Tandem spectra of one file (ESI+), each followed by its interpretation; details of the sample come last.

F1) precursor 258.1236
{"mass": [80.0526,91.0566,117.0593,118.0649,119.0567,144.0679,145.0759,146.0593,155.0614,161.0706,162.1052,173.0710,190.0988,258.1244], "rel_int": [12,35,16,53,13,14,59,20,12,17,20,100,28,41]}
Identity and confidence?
Peaks explained: 190.0988 C10H12N3O+, 173.0710 C10H9N2O+, 161.0706 C9H9N2O+, 155.0614 C10H7N2+, 145.0759 C9H9N2+, 118.0649 C8H8N+. Ion C14H16N3O2+, likely [M+H]+ of C14H15N3O2; structure open. (p = 0.92). RT = 284 s

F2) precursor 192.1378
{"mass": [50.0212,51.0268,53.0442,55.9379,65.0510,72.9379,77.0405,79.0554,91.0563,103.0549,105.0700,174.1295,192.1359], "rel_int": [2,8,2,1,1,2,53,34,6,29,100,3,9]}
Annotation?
Fragment formulas: 105.0700 C8H9+, 103.0549 C8H7+, 79.0554 C6H7+. Ion formula C12H18NO+; adduct and structure open. Class: Benzene and substituted derivatives. (p = 1.00). RT = 293 s

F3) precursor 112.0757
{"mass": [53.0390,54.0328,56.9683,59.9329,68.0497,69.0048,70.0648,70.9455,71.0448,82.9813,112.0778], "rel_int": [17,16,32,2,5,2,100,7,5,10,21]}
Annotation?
Peaks explained: 70.0648 C4H8N+, 68.0497 C4H6N+, 54.0328 C3H4N+, 53.0390 C4H5+. Ion formula C6H10NO+; adduct and structure open. (p = 0.97). RT = 284 s.
Ranked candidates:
0.12 Cc1nc(C)c(C)o1 as [M+H]+
0.04 O=C(O)CC1CCCN1 as [M+H-H2O]+
0.04 N-Acetyl-2,3-dihydro-1H-pyrrole, CC(=O)N1C=CCC1 as [M+H]+
0.04 N-[(E)-4-hydroxybut-2-enyl]acetamide, CC(=O)NCC=CCO as [M+H-H2O]+
0.03 1-(2-hydroxypyrrolidin-1-yl)ethanone, CC(=O)N1CCCC1O as [M+H-H2O]+
0.73 none of these

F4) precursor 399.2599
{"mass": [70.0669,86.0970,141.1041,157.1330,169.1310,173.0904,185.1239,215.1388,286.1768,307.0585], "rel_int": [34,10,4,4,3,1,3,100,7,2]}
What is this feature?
Ion C19H35N4O5+, likely [M+H]+ of C19H34N4O5; structure open. Class: Polypeptides. (p = 0.98). RT = 299 s.
Ranked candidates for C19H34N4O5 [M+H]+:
0.07 CCC(C)C(NC(=O)C(C)N)C(=O)N1CCCC1C(=O)NC(C(=O)O)C(C)C (in silico)
0.04 CC(C)CC(NC(=O)C(C)N)C(=O)N1CCCC1C(=O)NC(C(=O)O)C(C)C (in silico)
0.04 CC(C)CC(N)C(=O)NC(C)C(=O)N1CCCC1C(=O)NC(C(=O)O)C(C)C (in silico)
0.03 CCC(C)C(N)C(=O)NC(C)C(=O)N1CCCC1C(=O)NC(C(=O)O)C(C)C (in silico)
0.82 none of these

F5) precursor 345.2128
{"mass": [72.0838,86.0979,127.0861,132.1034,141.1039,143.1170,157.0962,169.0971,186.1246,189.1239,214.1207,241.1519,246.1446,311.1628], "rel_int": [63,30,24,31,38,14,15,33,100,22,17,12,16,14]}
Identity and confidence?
Fragment formulas: 186.1246 C8H16N3O2+, 169.0971 C8H13N2O2+. Ion C15H29N4O5+, likely [M+H]+ of C15H28N4O5; structure open. (p = 0.95). RT = 293 s.
Ranked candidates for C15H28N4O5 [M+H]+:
0.11 Asn-Val-Ile, CCC(C)C(NC(=O)C(NC(=O)C(N)CC(N)=O)C(C)C)C(=O)O
0.05 Asn-Val-Leu, CC(C)CC(NC(=O)C(NC(=O)C(N)CC(N)=O)C(C)C)C(=O)O
0.84 none of these

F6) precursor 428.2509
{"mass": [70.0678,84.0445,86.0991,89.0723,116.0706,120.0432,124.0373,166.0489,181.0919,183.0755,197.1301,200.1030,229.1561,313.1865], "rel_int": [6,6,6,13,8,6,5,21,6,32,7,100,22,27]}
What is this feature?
Ion C19H34N5O6+, likely [M+H]+ of C19H33N5O6; structure open. (p = 0.97). RT = 297 s.
Ranked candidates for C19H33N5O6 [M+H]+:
0.06 CC(C)CC(NC(=O)C(CCC(N)=O)NC(=O)C(C)N)C(=O)N1CCCC1C(=O)O (in silico)
0.06 CCC(C)C(NC(=O)C(CCC(N)=O)NC(=O)C(C)N)C(=O)N1CCCC1C(=O)O (in silico)
0.88 none of these

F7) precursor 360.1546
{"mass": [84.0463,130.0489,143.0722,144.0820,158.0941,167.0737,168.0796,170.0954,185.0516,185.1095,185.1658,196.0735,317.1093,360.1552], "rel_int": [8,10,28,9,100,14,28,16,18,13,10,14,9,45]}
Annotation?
Ion C18H22N3O5+, likely [M+H]+ of C18H21N3O5; structure open. Class: Carboxylic acids and derivatives. (p = 0.95). RT = 296 s.
Ranked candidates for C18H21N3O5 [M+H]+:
0.10 CC1NC(C(=O)NC(CCC(=O)O)C(=O)O)Cc2c1[nH]c1ccccc21 (in silico)
0.90 none of these

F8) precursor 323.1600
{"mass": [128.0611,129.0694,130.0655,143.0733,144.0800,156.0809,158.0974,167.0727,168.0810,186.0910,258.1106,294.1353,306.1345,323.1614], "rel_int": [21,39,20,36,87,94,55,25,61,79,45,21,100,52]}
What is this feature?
Ion formula C16H23N2O5+; adduct and structure open. (p = 1.00). RT = 283 s

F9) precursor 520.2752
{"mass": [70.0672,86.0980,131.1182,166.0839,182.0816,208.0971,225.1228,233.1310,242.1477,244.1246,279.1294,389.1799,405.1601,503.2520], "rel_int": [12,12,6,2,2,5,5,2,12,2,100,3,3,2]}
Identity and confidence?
Ion C25H38N5O7+, likely [M+H]+ of C25H37N5O7; structure open. (p = 0.99). RT = 285 s.
Ranked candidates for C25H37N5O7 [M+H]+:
0.06 CC(C)CC(N)C(=O)NC(CCC(N)=O)C(=O)N1CCCC1C(=O)NC(Cc1ccc(O)cc1)C(=O)O (in silico)
0.04 CCC(C)C(N)C(=O)NC(CCC(N)=O)C(=O)N1CCCC1C(=O)NC(Cc1ccc(O)cc1)C(=O)O (in silico)
0.90 none of these

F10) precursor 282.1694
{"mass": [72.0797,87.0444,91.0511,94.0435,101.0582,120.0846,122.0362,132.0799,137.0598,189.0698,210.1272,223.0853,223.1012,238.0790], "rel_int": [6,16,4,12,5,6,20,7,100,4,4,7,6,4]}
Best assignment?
Peaks explained: 137.0598 C8H9O2+, 87.0444 C4H7O2+. Ion formula C15H24NO4+; adduct and structure open. Class: Phenols. (p = 0.97). RT = 293 s

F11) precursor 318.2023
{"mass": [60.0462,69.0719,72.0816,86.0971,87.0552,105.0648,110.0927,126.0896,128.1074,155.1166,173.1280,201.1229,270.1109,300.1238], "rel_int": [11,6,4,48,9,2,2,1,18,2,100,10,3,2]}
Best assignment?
Peaks explained: 173.1280 C8H17N2O2+, 128.1074 C7H14NO+, 86.0971 C5H12N+. Ion C14H28N3O5+, likely [M+H]+ of C14H27N3O5; structure open. Class: Carboxylic acids and derivatives. (p = 0.99). RT = 286 s.
Ranked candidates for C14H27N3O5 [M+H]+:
0.25 Ser-Ile-Val, CCC(C)C(NC(=O)C(N)CO)C(=O)NC(C(=O)O)C(C)C
0.11 Ser-Leu-Val, CC(C)CC(NC(=O)C(N)CO)C(=O)NC(C(=O)O)C(C)C
0.64 none of these

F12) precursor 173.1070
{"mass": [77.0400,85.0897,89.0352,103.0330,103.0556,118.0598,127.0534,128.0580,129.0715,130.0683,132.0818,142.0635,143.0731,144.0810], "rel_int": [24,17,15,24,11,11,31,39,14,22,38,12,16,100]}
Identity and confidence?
Ion formula C11H13N2+; adduct and structure open. Class: Indoles and derivatives. (p = 1.00). RT = 291 s

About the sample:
Source given for the study: vinegar
Mass spectrometer: Agilent 5977B,  TripleTOF5600
Material: commercial vinegar
Dataset: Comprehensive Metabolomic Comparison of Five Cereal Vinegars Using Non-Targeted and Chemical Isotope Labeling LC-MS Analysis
Keywords: GC-MS, LC-MS
